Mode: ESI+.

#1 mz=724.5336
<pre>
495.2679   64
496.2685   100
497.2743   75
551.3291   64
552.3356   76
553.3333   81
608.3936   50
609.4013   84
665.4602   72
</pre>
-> Unassigned. Elutes at 14.2 min. Energy setting: 30.

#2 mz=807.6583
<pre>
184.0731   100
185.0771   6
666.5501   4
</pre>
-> Composition C44H92N2O8P+; not identified further. Elutes at 14.3 min. Energy setting: 30.

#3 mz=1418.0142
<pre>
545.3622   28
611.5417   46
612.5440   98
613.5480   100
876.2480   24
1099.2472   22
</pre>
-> Unknown. Elutes at 14.2 min. Energy setting: 30.

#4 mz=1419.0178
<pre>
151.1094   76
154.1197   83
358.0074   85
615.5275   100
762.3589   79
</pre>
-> Unknown. Elutes at 14.3 min. Energy setting: 30.

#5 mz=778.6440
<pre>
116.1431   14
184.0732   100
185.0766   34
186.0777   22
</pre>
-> Not annotated. Elutes at 14.3 min. Energy setting: 30.

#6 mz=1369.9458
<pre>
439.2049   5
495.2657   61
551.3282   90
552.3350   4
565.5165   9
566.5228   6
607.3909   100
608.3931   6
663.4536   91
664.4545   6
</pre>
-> Unknown. Elutes at 14.2 min. Energy setting: 30.

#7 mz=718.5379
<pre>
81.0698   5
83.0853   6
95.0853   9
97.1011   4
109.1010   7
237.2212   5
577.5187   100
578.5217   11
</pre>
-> Assigned ions: 577.5187 C37H69O4+, 237.2212 C16H29O+, 109.1010 C8H13+, 95.0853 C7H11+, 83.0853 C6H11+, 81.0698 C6H9+. [M+H]+ of PE 34:1, C39H76NO8P (rule-based lipid annotation). Elutes at 14.2 min. Energy setting: 30.

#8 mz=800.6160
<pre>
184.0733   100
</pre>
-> Likely formula C45H86NO8P ([M+H]+, ion C45H87NO8P+). Likely class: Glycerophospholipids. Elutes at 14.3 min. Energy setting: 30.

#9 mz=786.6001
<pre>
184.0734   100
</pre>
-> Composition C44H85NO8P+; not identified further. Elutes at 14.2 min. Energy setting: 30.

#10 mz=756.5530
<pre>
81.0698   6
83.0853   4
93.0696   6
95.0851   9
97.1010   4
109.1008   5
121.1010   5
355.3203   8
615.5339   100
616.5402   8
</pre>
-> Assigned ions: 615.5339 C40H71O4+, 355.3203 C22H43O3+, 109.1008 C8H13+, 95.0851 C7H11+, 93.0696 C7H9+, 81.0698 C6H9+. Lipid: PE 37:3 (C42H78NO8P, [M+H]+). Elutes at 14.2 min. Energy setting: 30.

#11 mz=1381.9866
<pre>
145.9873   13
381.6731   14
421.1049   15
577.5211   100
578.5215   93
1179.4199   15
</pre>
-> Unknown. Elutes at 14.3 min. Energy setting: 30.

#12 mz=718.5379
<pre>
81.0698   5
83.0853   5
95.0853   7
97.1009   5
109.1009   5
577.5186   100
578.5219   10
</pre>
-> Fragments: 577.5186 C37H69O4+, 109.1009 C8H13+, 97.1009 C7H13+, 95.0853 C7H11+, 83.0853 C6H11+, 81.0698 C6H9+. Lipid: PE 34:1 (C39H76NO8P, [M+H]+). Elutes at 14.3 min. Energy setting: 30.

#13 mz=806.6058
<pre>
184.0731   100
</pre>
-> Composition C47H85NO7P+; not identified further. Elutes at 14.2 min. Energy setting: 30.

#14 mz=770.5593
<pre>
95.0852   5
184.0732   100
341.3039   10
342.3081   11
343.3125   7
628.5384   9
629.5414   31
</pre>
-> Unknown. Elutes at 14.2 min. Energy setting: 30.

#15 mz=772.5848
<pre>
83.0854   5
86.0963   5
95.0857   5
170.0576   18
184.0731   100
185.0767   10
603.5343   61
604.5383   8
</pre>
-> Fragment formulas: 603.5343 C39H71O4+, 184.0731 C5H15NO4P+. Composition C43H83NO8P+; not identified further. Likely class: Glycerophospholipids. Elutes at 14.2 min. Energy setting: 30.

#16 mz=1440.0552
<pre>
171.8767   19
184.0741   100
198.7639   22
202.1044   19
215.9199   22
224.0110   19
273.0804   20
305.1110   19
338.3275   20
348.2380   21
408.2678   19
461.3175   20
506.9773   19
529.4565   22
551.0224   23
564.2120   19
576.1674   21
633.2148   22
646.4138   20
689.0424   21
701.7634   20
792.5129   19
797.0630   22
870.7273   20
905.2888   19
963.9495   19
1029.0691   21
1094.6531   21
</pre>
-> Unknown. Elutes at 14.2 min. Energy setting: 30.

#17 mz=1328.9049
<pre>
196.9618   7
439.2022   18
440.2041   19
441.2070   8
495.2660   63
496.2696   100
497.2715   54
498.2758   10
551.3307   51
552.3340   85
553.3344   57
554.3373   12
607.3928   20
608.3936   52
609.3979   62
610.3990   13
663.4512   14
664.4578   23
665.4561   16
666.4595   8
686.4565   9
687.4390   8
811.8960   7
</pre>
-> Unassigned. Elutes at 14.3 min. Energy setting: 30.

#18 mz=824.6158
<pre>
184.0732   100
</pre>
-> Likely formula C47H86NO8P ([M+H]+, ion C47H87NO8P+). Elutes at 14.2 min. Energy setting: 30.

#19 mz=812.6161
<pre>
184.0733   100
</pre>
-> [M+H]+ of PC 38:3, C46H86NO8P. Elutes at 14.2 min. Energy setting: 30.

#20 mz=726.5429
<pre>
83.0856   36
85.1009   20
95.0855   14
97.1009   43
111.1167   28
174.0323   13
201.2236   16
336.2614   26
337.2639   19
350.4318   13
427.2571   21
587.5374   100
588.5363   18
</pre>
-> Assigned ions: 587.5374 C39H71O3+, 111.1167 C8H15+, 97.1009 C7H13+, 83.0856 C6H11+. Composition C41H77NO7P+; not identified further. Elutes at 14.3 min. Energy setting: 30.

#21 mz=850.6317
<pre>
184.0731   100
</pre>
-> Composition C49H89NO8P+; not identified further. Likely class: Glycerophospholipids. Elutes at 14.2 min. Energy setting: 30.

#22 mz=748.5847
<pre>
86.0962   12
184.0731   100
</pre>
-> Peaks explained: 184.0731 C5H15NO4P+, 86.0962 C5H12N+. PC 33:0, C41H82NO8P, [M+H]+; phosphatidylcholine by its class-specific fragments. Sum composition; the individual chains are not resolved. Elutes at 14.2 min. Energy setting: 30.

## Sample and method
Species: Caenorhabditis elegans
Mass spectrometer: Thermo Orbitrap ID-X Tribrid
Run details: time: day 1 adult; method: positive mode lipidomics, C18; genotype: wild type; material: whole worms (day 1 adults); medium: NGM plates with OP50, 51 mM NaCl; chromatography: Reversed phase; Thermo Accucore Vanquish C18+ UHPLC (100 x 2.1mm, 1.5um)
Project: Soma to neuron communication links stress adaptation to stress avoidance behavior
